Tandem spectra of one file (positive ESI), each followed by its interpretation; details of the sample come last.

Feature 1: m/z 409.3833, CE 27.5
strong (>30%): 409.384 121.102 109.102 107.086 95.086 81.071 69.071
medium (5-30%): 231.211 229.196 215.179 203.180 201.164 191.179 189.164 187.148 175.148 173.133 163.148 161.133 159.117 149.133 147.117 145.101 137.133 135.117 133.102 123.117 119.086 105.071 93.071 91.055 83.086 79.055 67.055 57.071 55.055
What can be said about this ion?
Composition C30H49+; not identified further.
Assigned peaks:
  m/z 55.055 C4H7+
  m/z 57.071 C4H9+
  m/z 67.055 C5H7+
  m/z 69.071 C5H9+
  m/z 79.055 C6H7+
  m/z 81.071 C6H9+
  m/z 83.086 C6H11+
  m/z 91.055 C7H7+
  m/z 93.071 C7H9+
  m/z 95.086 C7H11+
  m/z 105.071 C8H9+
  m/z 107.086 C8H11+
  m/z 109.102 C8H13+
  m/z 119.086 C9H11+
  m/z 121.102 C9H13+
  m/z 123.117 C9H15+
  m/z 133.102 C10H13+
  m/z 135.117 C10H15+
  m/z 137.133 C10H17+
  m/z 145.101 C11H13+
  m/z 147.117 C11H15+
  m/z 149.133 C11H17+
  m/z 159.117 C12H15+
  m/z 161.133 C12H17+
  m/z 163.148 C12H19+
  m/z 173.133 C13H17+
  m/z 175.148 C13H19+
  m/z 187.148 C14H19+
  m/z 189.164 C14H21+
  m/z 191.179 C14H23+
  m/z 201.164 C15H21+
  m/z 203.180 C15H23+
  m/z 215.179 C16H23+
  m/z 229.196 C17H25+
  m/z 231.211 C17H27+
  m/z 409.384 C30H49+ (precursor)

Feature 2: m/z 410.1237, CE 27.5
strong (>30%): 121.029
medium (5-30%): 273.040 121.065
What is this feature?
The ion is best explained as C22H20NO7+.
Assigned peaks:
  m/z 121.029 C7H5O2+
  m/z 121.065 C8H9O+
  m/z 273.040 C14H9O6+

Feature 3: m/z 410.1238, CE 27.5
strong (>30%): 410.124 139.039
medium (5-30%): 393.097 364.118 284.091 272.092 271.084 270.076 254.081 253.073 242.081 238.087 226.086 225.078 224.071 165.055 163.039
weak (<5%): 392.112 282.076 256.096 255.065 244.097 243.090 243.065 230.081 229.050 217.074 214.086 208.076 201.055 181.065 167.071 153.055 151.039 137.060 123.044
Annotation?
C22H20NO7+; most likely C22H19NO7 as [M+H]+. No structure assigned.
Assigned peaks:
  m/z 123.044 C7H7O2+
  m/z 137.060 C8H9O2+
  m/z 139.039 C7H7O3+
  m/z 151.039 C8H7O3+
  m/z 153.055 C8H9O3+
  m/z 163.039 C9H7O3+
  m/z 165.055 C9H9O3+
  m/z 167.071 C9H11O3+
  m/z 181.065 C13H9O+
  m/z 201.055 C12H9O3+
  m/z 208.076 C14H10NO+
  m/z 214.086 C13H12NO2+
  m/z 217.074 C12H11NO3+•
  m/z 224.071 C14H10NO2+
  m/z 225.078 C14H11NO2+•
  m/z 226.086 C14H12NO2+
  m/z 229.050 C13H9O4+
  m/z 230.081 C13H12NO3+
  m/z 238.087 C15H12NO2+
  m/z 242.081 C14H12NO3+
  m/z 243.065 C14H11O4+
  m/z 243.090 C14H13NO3+•
  m/z 244.097 C14H14NO3+
  m/z 253.073 C15H11NO3+•
  m/z 254.081 C15H12NO3+
  m/z 255.065 C15H11O4+
  m/z 256.096 C15H14NO3+
  m/z 270.076 C15H12NO4+
  m/z 271.084 C15H13NO4+•
  m/z 272.092 C15H14NO4+
  m/z 282.076 C16H12NO4+
  m/z 284.091 C16H14NO4+
  m/z 364.118 C21H18NO5+ loss of CH2O2
  m/z 392.112 C22H18NO6+ loss of H2O
  m/z 393.097 C22H17O7+ loss of NH3
  m/z 410.124 C22H20NO7+ (precursor)

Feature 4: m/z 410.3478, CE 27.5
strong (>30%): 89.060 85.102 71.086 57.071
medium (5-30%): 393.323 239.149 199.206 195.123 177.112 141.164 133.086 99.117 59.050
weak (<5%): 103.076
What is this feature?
C21H48NO6+; most likely C21H44O6 as [M+NH4]+. No structure assigned. Likely class: Organooxygen compounds.
Candidates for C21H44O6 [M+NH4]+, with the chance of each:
  CCCCCCCCCCOCC(C)OCCOCCOCCOCCO (in silico) 9%
  CCCCCCCCCCOCCCOCCOCCOCCOCCO (in silico) 5%
  other 86%
Assigned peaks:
  m/z 57.071 C4H9+
  m/z 59.050 C3H7O+
  m/z 71.086 C5H11+
  m/z 85.102 C6H13+
  m/z 99.117 C7H15+
  m/z 103.076 C5H11O2+
  m/z 141.164 C10H21+
  m/z 195.123 C8H19O5+
  m/z 199.206 C13H27O+
  m/z 239.149 C10H23O6+

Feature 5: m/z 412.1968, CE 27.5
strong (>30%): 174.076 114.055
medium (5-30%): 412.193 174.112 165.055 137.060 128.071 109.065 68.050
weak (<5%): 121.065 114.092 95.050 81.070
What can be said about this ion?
Tentative composition C20H30NO8+.
Assigned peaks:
  m/z 68.050 C4H6N+
  m/z 95.050 C6H7O+
  m/z 109.065 C7H9O+
  m/z 114.055 C5H8NO2+
  m/z 114.092 C6H12NO+
  m/z 128.071 C6H10NO2+
  m/z 137.060 C8H9O2+
  m/z 165.055 C9H9O3+
  m/z 174.076 C7H12NO4+
  m/z 174.112 C8H16NO3+
  m/z 412.193 C20H30NO8+ (precursor)

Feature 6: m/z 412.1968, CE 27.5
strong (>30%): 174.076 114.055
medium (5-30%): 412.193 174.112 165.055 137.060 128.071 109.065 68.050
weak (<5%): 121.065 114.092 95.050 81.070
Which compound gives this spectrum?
Tentative composition C20H30NO8+.
Assigned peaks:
  m/z 68.050 C4H6N+
  m/z 95.050 C6H7O+
  m/z 109.065 C7H9O+
  m/z 114.055 C5H8NO2+
  m/z 114.092 C6H12NO+
  m/z 128.071 C6H10NO2+
  m/z 137.060 C8H9O2+
  m/z 165.055 C9H9O3+
  m/z 174.076 C7H12NO4+
  m/z 174.112 C8H16NO3+
  m/z 412.193 C20H30NO8+ (precursor)

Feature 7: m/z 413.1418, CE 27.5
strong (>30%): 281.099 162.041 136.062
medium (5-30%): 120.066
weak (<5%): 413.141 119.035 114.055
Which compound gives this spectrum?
[M+H]+ of N6-Threonylcarbamoyladenosine (C15H20N6O8); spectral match. CC(O)C(NC(=O)Nc1ncnc2c1ncn2C1OC(CO)C(O)C1O)C(=O)O. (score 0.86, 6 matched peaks).
Assigned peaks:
  m/z 119.035 C5H3N4+
  m/z 120.066 C4H10NO3+ (*NC(C(=O)O)C(C)O)
  m/z 136.062 C5H6N5+ protonated adenine
  m/z 162.041 C6H4N5O+
  m/z 281.099 C10H13N6O4+ (*n1cnc2c(NC(=O)NC(C(=O)O)C(C)O)ncnc21)
  m/z 413.141 C15H21N6O8+ (precursor)

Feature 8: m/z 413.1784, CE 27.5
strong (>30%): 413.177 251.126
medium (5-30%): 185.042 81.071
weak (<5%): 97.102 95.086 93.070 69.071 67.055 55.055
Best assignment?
C18H30NaO9+; most likely C18H30O9 as [M+Na]+. No structure assigned. Likely class: Fatty Acyls.
Assigned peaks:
  m/z 55.055 C4H7+
  m/z 69.071 C5H9+
  m/z 81.071 C6H9+
  m/z 95.086 C7H11+
  m/z 185.042 C6H10NaO5+
  m/z 251.126 C12H20NaO4+
  m/z 413.177 C18H30NaO9+ (precursor)

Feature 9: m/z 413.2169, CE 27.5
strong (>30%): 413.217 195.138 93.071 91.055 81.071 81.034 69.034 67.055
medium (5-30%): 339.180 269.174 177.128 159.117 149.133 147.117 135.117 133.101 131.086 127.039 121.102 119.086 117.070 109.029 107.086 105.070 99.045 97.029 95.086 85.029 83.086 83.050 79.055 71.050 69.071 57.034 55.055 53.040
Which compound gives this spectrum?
Composition C21H33O8+; not identified further.
Assigned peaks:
  m/z 53.040 C4H5+
  m/z 55.055 C4H7+
  m/z 57.034 C3H5O+
  m/z 67.055 C5H7+
  m/z 69.034 C4H5O+
  m/z 69.071 C5H9+
  m/z 71.050 C4H7O+
  m/z 79.055 C6H7+
  m/z 81.034 C5H5O+
  m/z 81.071 C6H9+
  m/z 83.050 C5H7O+
  m/z 83.086 C6H11+
  m/z 85.029 C4H5O2+
  m/z 91.055 C7H7+
  m/z 93.071 C7H9+
  m/z 95.086 C7H11+
  m/z 97.029 C5H5O2+
  m/z 99.045 C5H7O2+
  m/z 105.070 C8H9+
  m/z 107.086 C8H11+
  m/z 109.029 C6H5O2+
  m/z 117.070 C9H9+
  m/z 119.086 C9H11+
  m/z 121.102 C9H13+
  m/z 127.039 C6H7O3+
  m/z 131.086 C10H11+
  m/z 133.101 C10H13+
  m/z 135.117 C10H15+
  m/z 147.117 C11H15+
  m/z 149.133 C11H17+
  m/z 159.117 C12H15+
  m/z 177.128 C12H17O+
  m/z 195.138 C12H19O2+
  m/z 269.174 C15H25O4+
  m/z 339.180 C18H27O6+ loss of C3H6O2
  m/z 413.217 C21H33O8+ (precursor)

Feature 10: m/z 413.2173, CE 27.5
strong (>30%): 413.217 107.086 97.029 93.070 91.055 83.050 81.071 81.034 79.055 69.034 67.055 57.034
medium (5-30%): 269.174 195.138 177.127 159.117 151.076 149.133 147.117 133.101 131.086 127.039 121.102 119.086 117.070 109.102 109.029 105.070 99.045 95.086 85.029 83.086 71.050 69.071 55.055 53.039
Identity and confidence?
Composition C21H33O8+; not identified further.
Assigned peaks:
  m/z 53.039 C4H5+
  m/z 55.055 C4H7+
  m/z 57.034 C3H5O+
  m/z 67.055 C5H7+
  m/z 69.034 C4H5O+
  m/z 69.071 C5H9+
  m/z 71.050 C4H7O+
  m/z 79.055 C6H7+
  m/z 81.034 C5H5O+
  m/z 81.071 C6H9+
  m/z 83.050 C5H7O+
  m/z 83.086 C6H11+
  m/z 85.029 C4H5O2+
  m/z 91.055 C7H7+
  m/z 93.070 C7H9+
  m/z 95.086 C7H11+
  m/z 97.029 C5H5O2+
  m/z 99.045 C5H7O2+
  m/z 105.070 C8H9+
  m/z 107.086 C8H11+
  m/z 109.029 C6H5O2+
  m/z 109.102 C8H13+
  m/z 117.070 C9H9+
  m/z 119.086 C9H11+
  m/z 121.102 C9H13+
  m/z 127.039 C6H7O3+
  m/z 131.086 C10H11+
  m/z 133.101 C10H13+
  m/z 147.117 C11H15+
  m/z 149.133 C11H17+
  m/z 151.076 C9H11O2+
  m/z 159.117 C12H15+
  m/z 177.127 C12H17O+
  m/z 195.138 C12H19O2+
  m/z 269.174 C15H25O4+
  m/z 413.217 C21H33O8+ (precursor)

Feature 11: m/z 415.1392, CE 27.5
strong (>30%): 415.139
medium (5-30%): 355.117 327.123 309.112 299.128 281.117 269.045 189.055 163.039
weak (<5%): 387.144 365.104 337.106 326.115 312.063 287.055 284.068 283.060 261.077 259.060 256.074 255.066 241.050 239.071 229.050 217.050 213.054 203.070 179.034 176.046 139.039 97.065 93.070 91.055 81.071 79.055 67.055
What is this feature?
Tentative composition C22H23O8+.
Assigned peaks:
  m/z 67.055 C5H7+
  m/z 79.055 C6H7+
  m/z 81.071 C6H9+
  m/z 91.055 C7H7+
  m/z 93.070 C7H9+
  m/z 97.065 C6H9O+
  m/z 139.039 C7H7O3+
  m/z 163.039 C9H7O3+
  m/z 176.046 C10H8O3+•
  m/z 179.034 C9H7O4+
  m/z 189.055 C11H9O3+
  m/z 203.070 C12H11O3+
  m/z 213.054 C13H9O3+
  m/z 217.050 C12H9O4+
  m/z 229.050 C13H9O4+
  m/z 239.071 C15H11O3+
  m/z 241.050 C14H9O4+
  m/z 255.066 C15H11O4+
  m/z 256.074 C15H12O4+•
  m/z 259.060 C14H11O5+
  m/z 261.077 C14H13O5+
  m/z 269.045 C15H9O5+
  m/z 281.117 C18H17O3+
  m/z 283.060 C16H11O5+
  m/z 284.068 C16H12O5+•
  m/z 287.055 C15H11O6+
  m/z 299.128 C18H19O4+
  m/z 309.112 C19H17O4+
  m/z 312.063 C17H12O6+•
  m/z 326.115 C19H18O5+•
  m/z 327.123 C19H19O5+ loss of C3H4O3
  m/z 355.117 C20H19O6+ loss of C2H4O2
  m/z 387.144 C21H23O7+ loss of CO
  m/z 415.139 C22H23O8+ (precursor)

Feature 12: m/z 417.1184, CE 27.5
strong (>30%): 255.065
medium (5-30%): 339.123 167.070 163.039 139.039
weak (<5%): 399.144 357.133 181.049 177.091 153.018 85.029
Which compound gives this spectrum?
C21H21O9+; most likely C21H20O9 as [M+H]+. No structure assigned.
Candidates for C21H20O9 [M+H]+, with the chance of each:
  O=c1cc(-c2ccccc2)oc2cc(OC3OC(CO)C(O)C(O)C3O)cc(O)c12 6%
  Toringin, O=c1cc(-c2ccccc2)oc2cc(O)cc(OC3OC(CO)C(O)C(O)C3O)c12 5%
  other 89%
Assigned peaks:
  m/z 139.039 C7H7O3+
  m/z 153.018 C7H5O4+
  m/z 163.039 C9H7O3+
  m/z 167.070 C9H11O3+
  m/z 255.065 C15H11O4+
  m/z 339.123 C20H19O5+ loss of CH2O4

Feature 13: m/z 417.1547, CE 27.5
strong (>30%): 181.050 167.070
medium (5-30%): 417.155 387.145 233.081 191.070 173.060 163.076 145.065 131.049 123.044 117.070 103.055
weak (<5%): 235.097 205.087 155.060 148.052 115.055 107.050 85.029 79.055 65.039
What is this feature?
Composition C22H25O8+; not identified further. Likely class: Furanoid lignans.
Assigned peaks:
  m/z 103.055 C8H7+
  m/z 107.050 C7H7O+
  m/z 115.055 C9H7+
  m/z 117.070 C9H9+
  m/z 123.044 C7H7O2+
  m/z 131.049 C9H7O+
  m/z 145.065 C10H9O+
  m/z 163.076 C10H11O2+
  m/z 167.070 C9H11O3+
  m/z 173.060 C11H9O2+
  m/z 181.050 C9H9O4+
  m/z 191.070 C11H11O3+
  m/z 233.081 C13H13O4+
  m/z 387.145 C21H23O7+ loss of CH2O
  m/z 417.155 C22H25O8+ (precursor)

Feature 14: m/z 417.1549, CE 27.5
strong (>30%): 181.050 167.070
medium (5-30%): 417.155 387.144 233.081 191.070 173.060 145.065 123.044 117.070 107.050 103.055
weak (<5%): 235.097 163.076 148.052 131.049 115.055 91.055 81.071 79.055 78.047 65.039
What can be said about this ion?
Composition C22H25O8+; not identified further.
Candidates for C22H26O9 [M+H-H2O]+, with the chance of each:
  Ciwujiatone, COc1cc(C(=O)C2COC(c3cc(OC)c(O)c(OC)c3)C2CO)cc(OC)c1O 34%
  other 66%
Assigned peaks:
  m/z 79.055 C6H7+
  m/z 103.055 C8H7+
  m/z 107.050 C7H7O+
  m/z 117.070 C9H9+
  m/z 123.044 C7H7O2+
  m/z 131.049 C9H7O+
  m/z 145.065 C10H9O+
  m/z 163.076 C10H11O2+
  m/z 167.070 C9H11O3+
  m/z 173.060 C11H9O2+
  m/z 181.050 C9H9O4+
  m/z 191.070 C11H11O3+
  m/z 233.081 C13H13O4+
  m/z 235.097 C13H15O4+
  m/z 387.144 C21H23O7+ loss of CH2O
  m/z 417.155 C22H25O8+ (precursor)

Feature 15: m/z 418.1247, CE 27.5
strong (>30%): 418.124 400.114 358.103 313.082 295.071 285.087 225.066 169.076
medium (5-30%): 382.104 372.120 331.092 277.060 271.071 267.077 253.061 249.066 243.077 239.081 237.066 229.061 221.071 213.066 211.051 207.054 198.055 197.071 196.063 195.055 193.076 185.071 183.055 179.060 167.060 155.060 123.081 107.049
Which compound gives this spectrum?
C19H20N3O8+; most likely C19H19N3O8 as [M+H]+. No structure assigned. Likely class: Harmala alkaloids.
Assigned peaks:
  m/z 107.049 C7H7O+
  m/z 123.081 C8H11O+
  m/z 155.060 C10H7N2+
  m/z 167.060 C11H7N2+
  m/z 169.076 C11H9N2+
  m/z 179.060 C12H7N2+
  m/z 183.055 C11H7N2O+
  m/z 185.071 C11H9N2O+
  m/z 193.076 C13H9N2+
  m/z 195.055 C12H7N2O+
  m/z 196.063 C12H8N2O+•
  m/z 197.071 C12H9N2O+
  m/z 198.055 C12H8NO2+
  m/z 211.051 C12H7N2O2+
  m/z 213.066 C12H9N2O2+
  m/z 221.071 C14H9N2O+
  m/z 225.066 C13H9N2O2+
  m/z 229.061 C12H9N2O3+
  m/z 237.066 C14H9N2O2+
  m/z 239.081 C14H11N2O2+
  m/z 243.077 C13H11N2O3+
  m/z 249.066 C15H9N2O2+
  m/z 253.061 C14H9N2O3+
  m/z 267.077 C15H11N2O3+
  m/z 271.071 C14H11N2O4+
  m/z 277.060 C16H9N2O3+
  m/z 285.087 C15H13N2O4+
  m/z 295.071 C16H11N2O4+
  m/z 313.082 C16H13N2O5+
  m/z 331.092 C16H15N2O6+ loss of C3H5NO2
  m/z 358.103 C17H16N3O6+ loss of C2H4O2
  m/z 372.120 C18H18N3O6+ loss of CH2O2
  m/z 382.104 C19H16N3O6+ loss of 2 H2O
  m/z 400.114 C19H18N3O7+ loss of H2O
  m/z 418.124 C19H20N3O8+ (precursor)

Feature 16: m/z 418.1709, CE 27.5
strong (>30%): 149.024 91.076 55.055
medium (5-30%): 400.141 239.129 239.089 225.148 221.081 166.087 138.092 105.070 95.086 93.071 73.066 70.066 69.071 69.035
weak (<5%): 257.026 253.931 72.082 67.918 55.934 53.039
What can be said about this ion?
C18H28NO10+; most likely C18H24O10 as [M+NH4]+. No structure assigned.
Assigned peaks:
  m/z 53.039 C4H5+
  m/z 55.055 C4H7+
  m/z 69.035 C4H5O+
  m/z 73.066 C4H9O+
  m/z 91.076 C4H11O2+
  m/z 93.071 C7H9+
  m/z 95.086 C7H11+
  m/z 105.070 C8H9+
  m/z 149.024 C8H5O3+
  m/z 166.087 C9H12NO2+
  m/z 221.081 C12H13O4+
  m/z 225.148 C13H21O3+
  m/z 239.129 C13H19O4+

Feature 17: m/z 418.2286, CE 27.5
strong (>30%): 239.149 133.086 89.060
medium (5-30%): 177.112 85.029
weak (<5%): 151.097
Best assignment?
C16H36NO11+; most likely C16H32O11 as [M+NH4]+. No structure assigned. Likely class: Organooxygen compounds.
Candidates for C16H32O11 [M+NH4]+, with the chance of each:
  OCCOCCOCCOCCOCCOC1OC(CO)C(O)C(O)C1O (in silico) 20%
  other 80%
Assigned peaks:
  m/z 85.029 C4H5O2+
  m/z 89.060 C4H9O2+
  m/z 133.086 C6H13O3+
  m/z 177.112 C8H17O4+
  m/z 239.149 C10H23O6+

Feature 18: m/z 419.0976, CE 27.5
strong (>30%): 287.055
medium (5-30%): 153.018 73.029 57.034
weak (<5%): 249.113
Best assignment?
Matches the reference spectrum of Kaempferol-3-O-arabinoside. Formula C20H18O10, ion [M+H]+, structure O=c1c(OC2OCC(O)C(O)C2O)c(-c2ccc(O)cc2)oc2cc(O)cc(O)c12. No standard was run, so an isomer is possible. Compound class: Phenylpropanoids and polyketides / Flavonoids.
Assigned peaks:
  m/z 73.029 C3H5O2+
  m/z 153.018 C7H5O4+
  m/z 287.055 C15H11O6+

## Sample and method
Species named by the depositors: Calliandra haematocephala
MS platform: Q Exactive
Title: Reference metabolome of Calliandra haematocephala, several tissues, redundant spectra removed
